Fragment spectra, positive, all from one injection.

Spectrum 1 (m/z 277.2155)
[67.055,37][C5H7+] [71.086,42][C5H11+] [79.054,53][C6H7+ loss of C12H22O2] [81.070,59][C6H9+ loss of C12H20O2] [91.054,24][C7H7+ loss of C11H22O2] [93.070,100][C7H9+ loss of C11H20O2] [95.086,50][C7H11+ loss of C11H18O2] [99.080,28][C6H11O+ loss of C12H18O] [107.086,70][C8H11+ loss of C10H18O2] [121.101,76] [135.117,83][C10H15+ loss of C8H14O2] [149.133,32][C11H17+ loss of C7H12O2] [179.143,59][C12H19O+ loss of C6H10O] [277.216,90][precursor]
Interpretation: Composition C18H29O2+; not identified further. Confidence 1.00. RT 5.2 min.

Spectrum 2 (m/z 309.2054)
[57.070,34] [67.055,28][C5H7+] [81.070,43][C6H9+] [85.065,44][C5H9O+] [93.070,28][C7H9+] [95.086,36][C7H11+] [99.080,25][C6H11O+] [107.086,29][C8H11+] [109.101,27][C8H13+] [137.096,27][C9H13O+ loss of C9H16O3] [245.190,33][C17H25O+ loss of CH2O2 + H2O] [263.200,27][C17H27O2+ loss of CH2O2] [273.185,38][C18H25O2+ loss of 2 H2O] [291.195,100][C18H27O3+ loss of H2O]
Interpretation: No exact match. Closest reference: FA 18:2;O3 ([M+H-2H2O]+ 293.2111), shifted by +15.9949 (+O). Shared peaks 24, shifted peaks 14. That gives C18H29O4+. Probably an extra oxygen (hydroxylated or oxidized form); the site is not known. The formula is firmer than the structure. RT 4.9 min.

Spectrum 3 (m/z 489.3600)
[69.070,42][C5H9+] [81.070,83][C6H9+] [93.070,50][C7H9+] [95.086,100][C7H11+] [107.086,54][C8H11+] [109.101,62][C8H13+] [119.086,45][C9H11+] [121.101,55] [133.101,46][C10H13+] [145.101,39][C11H13+] [149.096,40][C10H13O+] [435.327,41][C30H43O2+ loss of 3 H2O] [453.338,53][C30H45O3+ loss of 2 H2O] [471.349,43][C30H47O4+ loss of H2O]
Interpretation: Composition C30H49O5+; not identified further. Confidence 0.99. RT 5.0 min.

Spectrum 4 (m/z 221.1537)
[79.054,23][C6H7+ loss of C8H14O2] [81.070,27][C6H9+ loss of C8H12O2] [91.054,25][C7H7+ loss of C7H14O2] [93.070,30][C7H9+ loss of C7H12O2] [95.086,23][C7H11+ loss of C7H10O2] [105.070,44][C8H9+ loss of C6H12O2] [107.086,25][C8H11+ loss of C6H10O2] [119.086,49][C9H11+ loss of C5H10O2] [133.101,24][C10H13+ loss of C4H8O2] [161.133,100][C12H17+ loss of C2H4O2] [175.148,23][C13H19+ loss of CH2O2] [185.133,36][C14H17+ loss of 2 H2O] [203.143,48][C14H19O+ loss of H2O] [221.154,68][precursor]
Interpretation: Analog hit: Walleminone | C=C1CC(O)C(O)C(C)C(=O)CC2C1CC2(C)C | [M+H-H2O]+ | delta -14.0157 | -CH2. 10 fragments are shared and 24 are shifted. Ion formula C14H21O2+. The link is tentative. RT 5.0 min.

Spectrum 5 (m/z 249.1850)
[79.055,34][C6H7+ loss of C10H18O2] [81.070,42][C6H9+ loss of C10H16O2] [93.070,54][C7H9+ loss of C9H16O2] [95.086,36][C7H11+ loss of C9H14O2] [105.070,25][C8H9+ loss of C8H16O2] [107.086,43][C8H11+ loss of C8H14O2] [119.086,33][C9H11+ loss of C7H14O2] [121.101,50] [133.101,33][C10H13+ loss of C6H12O2] [135.117,40][C10H15+ loss of C6H10O2] [147.117,30][C11H15+ loss of C5H10O2] [189.164,26][C14H21+ loss of C2H4O2] [231.174,20][C16H23O+ loss of H2O] [249.185,100][precursor]
Interpretation: Composition C16H25O2+; not identified further. Confidence 1.00. RT 5.0 min.

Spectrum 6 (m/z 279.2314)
[67.055,69][C5H7+] [69.070,9][C5H9+] [81.070,100][C6H9+ loss of C12H22O2] [93.070,11][C7H9+ loss of C11H22O2] [95.086,100][C7H11+ loss of C11H20O2] [107.086,11][C8H11+ loss of C10H20O2] [109.101,37][C8H13+ loss of C10H18O2] [121.101,11] [123.117,23][C9H15+ loss of C9H16O2] [131.086,7][C10H11+ loss of C8H20O2] [135.117,9][C10H15+ loss of C8H16O2] [137.132,15][C10H17+ loss of C8H14O2] [173.133,11] [279.231,21][precursor]
Interpretation: Composition C18H31O2+; not identified further. Confidence 1.00. RT 5.2 min.

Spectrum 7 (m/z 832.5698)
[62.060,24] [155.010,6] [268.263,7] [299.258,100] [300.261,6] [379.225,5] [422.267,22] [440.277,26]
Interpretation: Unknown. RT 5.0 min.

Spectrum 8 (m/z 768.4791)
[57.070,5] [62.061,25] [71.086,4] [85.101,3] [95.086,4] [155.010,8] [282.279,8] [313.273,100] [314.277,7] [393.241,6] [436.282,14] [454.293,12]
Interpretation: Not annotated. RT 5.1 min.

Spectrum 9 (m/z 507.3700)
[67.055,46][C5H7+] [69.070,45][C5H9+] [81.070,100][C6H9+] [93.070,51][C7H9+] [95.086,88][C7H11+] [99.080,41][C6H11O+] [107.086,41][C8H11+] [109.101,73][C8H13+] [119.086,41][C9H11+] [121.101,43] [133.101,39][C10H13+] [135.117,31][C10H15+] [137.096,31][C9H13O+] [161.133,31][C12H17+]
Interpretation: Composition C30H51O6+; not identified further. Confidence 1.00. RT 4.8 min.

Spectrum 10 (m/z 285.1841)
[81.070,7][C6H9+] [85.065,100][C5H9O+] [95.086,7][C7H11+ loss of C12H14O2] [109.101,4][C8H13+ loss of C11H12O2] [135.117,4][C10H15+ loss of C9H10O2] [155.086,8][C12H11+ loss of C7H14O2] [197.096,4][C14H13O+ loss of C5H12O] [197.133,37][C15H17+ loss of C4H8O2] [207.117,6][C16H15+ loss of C3H10O2] [224.120,6] [225.128,51][C16H17O+ loss of C3H8O] [239.180,27][C18H23+ loss of CH2O2] [267.174,30][C19H23O+ loss of H2O] [285.185,15][precursor]
Interpretation: Ion formula probably C19H25O2+. Confidence 0.79. RT 5.0 min.

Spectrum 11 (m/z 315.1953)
[81.070,13] [95.086,15][C7H11+] [149.096,42][C10H13O+ loss of C10H14O2] [171.081,31][C12H11O+ loss of C8H16O2] [175.112,14][C12H15O+ loss of C8H12O2] [187.112,45][C13H15O+ loss of C7H12O2] [213.127,16][C15H17O+ loss of C5H10O2] [227.143,58][C16H19O+ loss of C4H8O2] [255.138,11][C17H19O2+ loss of C3H8O] [269.190,100][C19H25O+ loss of CH2O2] [270.193,9] [279.231,9] [297.184,11][C20H25O2+ loss of H2O] [315.195,61][precursor]
Interpretation: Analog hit: 9-hydroxy-1,4a-dimethyl-7-propan-2-yl-2,3,4,9,10,10a-hexahydrophenanthrene-1-carboxylic acid | CC(C)c1ccc2c(c1)C(O)CC1C(C)(C(=O)O)CCCC21C | [M+H-H2O]+ | delta +15.9949 | +O. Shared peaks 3, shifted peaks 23. Ion formula C20H27O3+. The formula is firmer than the structure. RT 4.9 min.

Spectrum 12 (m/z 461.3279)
[67.055,31][C5H7+] [69.070,28][C5H9+] [81.070,69][C6H9+] [93.070,34][C7H9+] [95.086,64][C7H11+] [99.081,29] [107.086,34][C8H11+] [109.101,36][C8H13+] [119.086,100][C9H11+] [121.101,29] [133.101,29][C10H13+] [135.080,34] [149.096,29][C10H13O+] [165.091,59][C10H13O2+]
Interpretation: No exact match. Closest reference: a known compound, CCOC(=O)CCC(C)C1CCC2C3CCC4CC(O)CCC4(C)C3CC(O)C12C ([M+H-H2O]+ 403.3207), shifted by +58.0055 (+C2H2O2). 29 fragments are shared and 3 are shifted. That gives C28H45O5+. Treat the relationship as a lead only. RT 4.9 min.

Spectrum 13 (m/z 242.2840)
[57.070,40][C4H9+ loss of C12H27N] [67.055,1] [69.070,2][C5H9+ loss of C11H27N] [71.086,32][C5H11+ loss of C11H25N] [81.070,3] [83.086,2][C6H11+ loss of C10H25N] [85.101,20][C6H13+ loss of C10H23N] [95.086,5] [109.101,3] [121.101,1] [147.117,1] [159.117,2] [187.148,1] [242.284,100][precursor]
Interpretation: Composition C16H36N+; not identified further. Confidence 1.00. RT 5.2 min.

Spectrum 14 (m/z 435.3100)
[69.070,36][C5H9+] [79.054,33][C6H7+] [81.070,100][C6H9+] [93.070,69][C7H9+] [95.086,67][C7H11+] [107.086,40][C8H11+] [109.065,43][C7H9O+] [109.101,41][C8H13+] [121.101,35] [133.101,43][C10H13+] [135.117,74][C10H15+] [137.060,74][C8H9O2+] [165.091,38][C10H13O2+] [177.128,34][C12H17O+]
Interpretation: Precursor ion composition C26H43O5+; no structure assigned. RT 5.1 min.

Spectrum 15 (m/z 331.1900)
[67.055,10][C5H7+] [81.070,19][C6H9+] [83.086,9][C6H11+] [93.070,9][C7H9+] [95.086,16][C7H11+] [109.101,14][C8H13+] [203.107,11][C13H15O2+ loss of C7H12O2] [215.143,16][C15H19O+ loss of C5H8O3] [229.122,10][C15H17O2+ loss of C5H10O2] [267.174,13][C19H23O+ loss of CH2O2 + H2O] [271.205,11] [285.185,78][C19H25O2+ loss of CH2O2] [313.179,12][C20H25O3+ loss of H2O] [331.190,100][precursor]
Interpretation: Composition C20H27O4+; not identified further. Confidence 1.00. RT 5.0 min.

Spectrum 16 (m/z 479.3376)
[67.055,38][C5H7+] [81.070,100][C6H9+] [85.065,35][C5H9O+] [93.070,51][C7H9+] [95.086,86][C7H11+] [99.080,49][C6H11O+] [107.086,42][C8H11+] [109.101,52][C8H13+] [111.044,32][C6H7O2+] [119.086,48][C9H11+] [121.101,43] [133.101,36][C10H13+] [149.096,34][C10H13O+] [161.133,34][C12H17+]
Interpretation: C28H47O6+; most likely C28H46O6 as [M+H]+. No structure assigned. Confidence 0.82. RT 4.8 min.

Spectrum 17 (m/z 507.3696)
[67.055,55][C5H7+] [69.070,48][C5H9+] [79.054,31][C6H7+] [81.070,100][C6H9+] [93.070,50][C7H9+] [95.086,100][C7H11+] [99.080,45][C6H11O+] [107.086,44][C8H11+] [109.101,62][C8H13+] [119.086,47][C9H11+] [121.101,53] [133.101,44][C10H13+] [135.117,40][C10H15+] [147.117,33][C11H15+]
Interpretation: Composition C30H51O6+; not identified further. Confidence 1.00. RT 5.0 min.

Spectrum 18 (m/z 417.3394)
[81.070,100][C6H9+] [95.086,34][C7H11+] [99.081,31] [107.086,21][C8H11+] [109.101,22][C8H13+] [119.086,26][C9H11+] [121.101,19] [135.117,26][C10H15+] [147.117,26][C11H15+] [149.096,22] [161.133,27][C12H17+] [255.211,18][C19H27+ loss of C8H18O3] [273.221,36][C19H29O+ loss of C8H16O2] [357.279,25]
Interpretation: [M+H]+ of C27H44O3. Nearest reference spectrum Tigogenin, C1(C)C2C(CC3C4CCC5CC(O)CCC5(C)C4CCC32C)OC12CCC(C)CO2; the fit is partial, so an isomer is as likely. RT 4.9 min.

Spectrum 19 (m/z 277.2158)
[67.055,33][C5H7+] [79.054,35][C6H7+ loss of C12H22O2] [81.070,52][C6H9+ loss of C12H20O2] [93.070,75][C7H9+ loss of C11H20O2] [95.086,41][C7H11+ loss of C11H18O2] [107.086,49][C8H11+ loss of C10H18O2] [109.101,25][C8H13+ loss of C10H16O2] [119.086,25][C9H11+ loss of C9H18O2] [121.101,60] [133.101,29][C10H13+ loss of C8H16O2] [135.117,56][C10H15+ loss of C8H14O2] [147.117,27][C11H15+ loss of C7H14O2] [149.133,35][C11H17+ loss of C7H12O2] [277.216,100][precursor]
Interpretation: Composition C18H29O2+; not identified further. Confidence 1.00. RT 5.0 min.

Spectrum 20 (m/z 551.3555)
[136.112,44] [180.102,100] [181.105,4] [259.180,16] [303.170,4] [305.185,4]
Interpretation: Unassigned. RT 4.9 min.

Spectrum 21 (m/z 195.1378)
[67.055,50][C5H7+ loss of C7H12O2] [79.054,41][C6H7+ loss of C6H12O2] [81.070,100][C6H9+ loss of C6H10O2] [93.070,85][C7H9+ loss of C5H10O2] [95.049,65][C6H7O+ loss of C6H12O] [95.086,45][C7H11+ loss of C5H8O2] [107.086,38][C8H11+ loss of C4H8O2] [133.101,27][C10H13+ loss of C2H6O2] [135.117,69][C10H15+ loss of C2H4O2] [149.133,35][C11H17+ loss of CH2O2] [159.117,32][C12H15+ loss of 2 H2O] [167.070,75] [177.128,28][C12H17O+ loss of H2O] [195.138,31][precursor]
Interpretation: Composition C12H19O2+; not identified further. Confidence 1.00. RT 4.9 min.

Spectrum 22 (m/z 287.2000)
[69.070,4][C5H9+] [85.065,4][C5H9O+] [131.085,6][C10H11+ loss of C9H16O2] [171.080,58][C12H11O+ loss of C7H16O] [187.112,4][C13H15O+ loss of C6H12O] [209.133,4][C16H17+ loss of C3H10O2] [213.127,89][C15H17O+ loss of C4H10O] [214.131,5] [226.135,7] [227.143,69][C16H19O+ loss of C3H8O] [228.146,4] [269.190,31][C19H25O+ loss of H2O] [287.200,100][precursor]
Interpretation: Composition C19H27O2+; not identified further. Confidence 1.00. RT 4.9 min.

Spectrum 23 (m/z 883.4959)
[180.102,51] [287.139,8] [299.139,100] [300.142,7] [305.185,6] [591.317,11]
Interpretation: Not annotated. RT 5.2 min.

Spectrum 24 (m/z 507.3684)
[67.055,42][C5H7+] [69.070,41][C5H9+] [79.054,27][C6H7+] [81.070,100][C6H9+] [93.070,40][C7H9+] [95.086,66][C7H11+] [99.080,54][C6H11O+] [107.086,34][C8H11+] [109.101,42][C8H13+] [119.086,32][C9H11+] [121.101,35] [133.101,28][C10H13+] [135.117,28][C10H15+] [145.101,25][C11H13+]
Interpretation: Composition C30H51O6+; not identified further. Confidence 1.00. RT 5.2 min.

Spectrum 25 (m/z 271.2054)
[81.070,19][C6H9+ loss of C13H18O] [95.086,29][C7H11+ loss of C12H16O] [107.086,11][C8H11+ loss of C11H16O] [109.101,75][C8H13+ loss of C11H14O] [121.101,13] [137.096,12][C9H13O+ loss of C10H14] [149.096,51][C10H13O+ loss of C9H14] [159.117,13][C12H15+ loss of C7H12O] [171.117,11][C13H15+ loss of C6H12O] [189.127,29][C13H17O+ loss of C6H10] [197.133,12][C15H17+ loss of C4H10O] [215.144,11][C15H19O+ loss of C4H8] [253.195,26][C19H25+ loss of H2O] [271.205,100][precursor]
Interpretation: Composition C19H27O+; not identified further. Confidence 1.00. RT 5.2 min.

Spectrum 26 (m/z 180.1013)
[56.965,3] [81.034,2][C5H5O+ loss of C5H9NO] [93.070,2][C7H9+ loss of C3H5NO2] [110.097,2][C7H12N+ loss of C3H2O2] [119.086,2][C9H11+ loss of CH3NO2] [120.081,11][C8H10N+ loss of C2H4O2] [121.065,2][C8H9O+ loss of C2H5NO] [121.089,8] [121.101,3] [134.096,2][C9H12N+ loss of CH2O2] [136.112,4][C9H14N+ loss of CO2] [138.091,16][C8H12NO+ loss of C2H2O] [162.091,6][C10H12NO+ loss of H2O] [180.102,100][precursor]
Interpretation: Composition C10H14NO2+; not identified further. Confidence 0.99. RT 5.0 min.

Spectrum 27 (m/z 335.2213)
[71.086,52][C5H11+] [81.070,36][C6H9+] [89.060,27] [93.070,28][C7H9+] [95.086,40][C7H11+] [99.081,38][C6H11O+] [109.101,28][C8H13+] [119.086,38][C9H11+] [121.101,32] [151.112,27][C10H15O+ loss of C10H16O3] [271.206,31][C19H27O+ loss of CH2O2 + H2O] [299.200,36][C20H27O2+ loss of 2 H2O] [317.211,51][C20H29O3+ loss of H2O] [335.220,100][precursor]
Interpretation: C20H31O4+; most likely C20H30O4 as [M+H]+. No structure assigned. Confidence 0.82. RT 5.1 min.
Ranked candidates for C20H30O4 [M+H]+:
CC1(C(=O)O)CCCC2(C)C3CCC4CC3(CCC12)CC4C(=O)O, p=9%
Agathic acid, C=C1CCC2C(C)(C(=O)O)CCCC2(C)C1CCC(C)=CC(=O)O, p=6%
none of these, p=85%

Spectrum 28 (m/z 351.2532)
[67.055,32][C5H7+] [71.086,65][C5H11+] [79.054,28][C6H7+] [81.070,48][C6H9+] [93.070,53][C7H9+] [95.086,39][C7H11+] [99.081,48][C6H11O+] [107.086,36][C8H11+] [121.101,34] [135.117,44][C10H15+] [151.112,26][C10H15O+] [179.143,100][C12H19O+ loss of C9H16O3] [277.216,39][C18H29O2+ loss of C3H6O2] [351.253,34][precursor]
Interpretation: Composition C21H35O4+; not identified further. Confidence 1.00. RT 5.1 min.

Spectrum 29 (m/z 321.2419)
[81.070,13][C6H9+] [93.070,9][C7H9+] [95.086,14][C7H11+] [107.086,13][C8H11+] [109.101,9][C8H13+] [119.086,9][C9H11+] [121.101,10] [123.080,19][C8H11O+ loss of C12H22O2] [133.101,10][C10H13+ loss of C10H20O3] [151.112,24][C10H15O+ loss of C10H18O2] [179.143,52][C12H19O+ loss of C8H14O2] [265.180,12][C16H25O3+ loss of C4H8] [303.231,11][C20H31O2+ loss of H2O] [321.242,100][precursor]
Interpretation: Composition C20H33O3+; not identified further. Confidence 1.00. RT 5.2 min.

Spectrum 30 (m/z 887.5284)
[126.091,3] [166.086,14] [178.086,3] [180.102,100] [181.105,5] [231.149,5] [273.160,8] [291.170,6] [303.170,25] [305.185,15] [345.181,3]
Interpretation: Unassigned. RT 4.9 min.

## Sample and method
Organism: Homo sapiens
Instrument: Q Exactive
Preparation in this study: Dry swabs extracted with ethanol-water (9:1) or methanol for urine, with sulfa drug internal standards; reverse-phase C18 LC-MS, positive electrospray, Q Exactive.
Study design: Metabolomics of human urine, feces and swabs of skin, oral, nasal, anal and vaginal sites from women living along an urbanization gradient, from jungle villages to the city. The design compares rural and urban living within each body site.
Sample metadata: extract: ethanol-water (9:1); method: C18 positive ESI, Q Exactive; material: feces; clinical group: healthy
Study: Amerindians UrbanizationGradient
MassIVE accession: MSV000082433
